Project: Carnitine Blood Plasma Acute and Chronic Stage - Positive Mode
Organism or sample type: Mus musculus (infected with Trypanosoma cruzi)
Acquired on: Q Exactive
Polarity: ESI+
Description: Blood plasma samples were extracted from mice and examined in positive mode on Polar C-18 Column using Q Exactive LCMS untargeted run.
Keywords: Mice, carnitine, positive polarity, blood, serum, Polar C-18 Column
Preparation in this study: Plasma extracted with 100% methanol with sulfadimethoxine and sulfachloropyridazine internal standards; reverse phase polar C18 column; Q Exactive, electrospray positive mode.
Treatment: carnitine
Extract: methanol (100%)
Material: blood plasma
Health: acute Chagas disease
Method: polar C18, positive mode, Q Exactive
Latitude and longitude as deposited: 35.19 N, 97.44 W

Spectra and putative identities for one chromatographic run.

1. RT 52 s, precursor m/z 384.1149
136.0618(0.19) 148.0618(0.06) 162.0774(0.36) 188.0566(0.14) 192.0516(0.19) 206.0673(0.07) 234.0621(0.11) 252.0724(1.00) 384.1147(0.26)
[M+H]+, C14H17N5O8, O=C(O)CC(Nc1ncnc2c1ncn2C1OC(CO)C(O)C1O)C(=O)O, S-N6-succinyladenosine [level 2] A positional isomer or stereoisomer could give the same spectrum.

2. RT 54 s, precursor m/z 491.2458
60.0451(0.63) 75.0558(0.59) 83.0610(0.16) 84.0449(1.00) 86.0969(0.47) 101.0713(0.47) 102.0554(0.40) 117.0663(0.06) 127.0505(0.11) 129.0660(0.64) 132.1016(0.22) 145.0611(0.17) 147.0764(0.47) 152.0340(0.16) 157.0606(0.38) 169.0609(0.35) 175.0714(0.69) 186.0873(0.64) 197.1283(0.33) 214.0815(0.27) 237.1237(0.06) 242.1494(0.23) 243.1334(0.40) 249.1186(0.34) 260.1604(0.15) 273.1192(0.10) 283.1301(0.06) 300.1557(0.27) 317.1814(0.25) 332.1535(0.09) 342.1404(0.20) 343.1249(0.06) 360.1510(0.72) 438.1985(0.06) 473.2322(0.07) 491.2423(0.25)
C19H35N6O9+; most likely C19H34N6O9 as [M+H]+. No structure assigned. Confidence 0.98.
Chance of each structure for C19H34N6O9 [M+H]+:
- 0.22 CC(C)CC(NC(=O)C(CCC(N)=O)NC(=O)CNC(=O)C(CO)NC(=O)C(N)CO)C(=O)O (in silico)
- 0.78 something else

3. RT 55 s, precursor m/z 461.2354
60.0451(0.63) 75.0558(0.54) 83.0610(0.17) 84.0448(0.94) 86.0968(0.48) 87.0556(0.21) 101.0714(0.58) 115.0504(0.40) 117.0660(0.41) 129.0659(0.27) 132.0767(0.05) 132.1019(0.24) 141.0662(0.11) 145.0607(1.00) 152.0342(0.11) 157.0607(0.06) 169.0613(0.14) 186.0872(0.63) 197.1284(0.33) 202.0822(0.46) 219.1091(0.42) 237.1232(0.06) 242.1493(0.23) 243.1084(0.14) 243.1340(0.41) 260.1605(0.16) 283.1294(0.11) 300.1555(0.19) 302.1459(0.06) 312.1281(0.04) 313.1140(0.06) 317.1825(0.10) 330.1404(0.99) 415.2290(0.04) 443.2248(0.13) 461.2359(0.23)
C18H33N6O8+; most likely C18H32N6O8 as [M+H]+. No structure assigned. Confidence 0.99.
Chance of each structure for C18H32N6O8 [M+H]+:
- 0.13 CC(C)CC(NC(=O)C(CCC(N)=O)NC(=O)CNC(=O)CNC(=O)C(N)CO)C(=O)O (in silico)
- 0.87 something else

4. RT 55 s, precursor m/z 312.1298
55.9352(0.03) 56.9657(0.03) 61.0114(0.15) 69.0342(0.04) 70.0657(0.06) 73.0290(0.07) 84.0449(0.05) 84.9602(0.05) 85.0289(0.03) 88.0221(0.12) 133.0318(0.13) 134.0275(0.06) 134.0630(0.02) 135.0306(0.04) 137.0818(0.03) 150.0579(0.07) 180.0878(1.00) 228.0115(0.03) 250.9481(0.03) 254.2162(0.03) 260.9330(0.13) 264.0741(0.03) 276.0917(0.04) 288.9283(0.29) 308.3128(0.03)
Fragment formulas: 73.0290 C3H5O2+, 70.0657 C4H8N+. C12H18N5O5+; most likely C12H17N5O5 as [M+H]+. No structure assigned. Confidence 0.90.
Chance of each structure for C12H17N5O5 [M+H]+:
- 0.28 N2,N2-Dimethylguanosine, CN(C)c1nc2c(ncn2C2OC(CO)C(O)C2O)c(=O)[nH]1
- 0.07 CON(C)c1ncnc2c1ncn2C1OC(CO)C(O)C1O
- 0.65 something else

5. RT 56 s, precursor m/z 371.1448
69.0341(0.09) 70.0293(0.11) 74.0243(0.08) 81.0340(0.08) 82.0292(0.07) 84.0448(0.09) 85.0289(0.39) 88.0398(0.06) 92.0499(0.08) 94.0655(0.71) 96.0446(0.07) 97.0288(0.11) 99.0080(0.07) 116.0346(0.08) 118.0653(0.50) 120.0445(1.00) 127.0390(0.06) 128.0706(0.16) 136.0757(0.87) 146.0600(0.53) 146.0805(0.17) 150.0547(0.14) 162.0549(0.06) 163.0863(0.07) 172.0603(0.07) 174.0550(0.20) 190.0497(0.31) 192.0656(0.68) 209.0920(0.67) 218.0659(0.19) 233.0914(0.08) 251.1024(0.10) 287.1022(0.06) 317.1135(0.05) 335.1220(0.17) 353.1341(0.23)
C16H23N2O8+; most likely C16H22N2O8 as [M+H]+. No structure assigned. Confidence 0.99.
Chance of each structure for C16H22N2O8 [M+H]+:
- 0.19 NC(CC(=O)c1ccccc1NC1OC(CO)C(O)C(O)C1O)C(=O)O
- 0.09 Nc1ccccc1C(=O)CC(NC1OC(CO)C(O)C(O)C1O)C(=O)O (in silico)
- 0.03 Nc1ccccc1C(=O)CC(NCC(=O)C(O)C(O)C(O)CO)C(=O)O (in silico)
- 0.69 something else
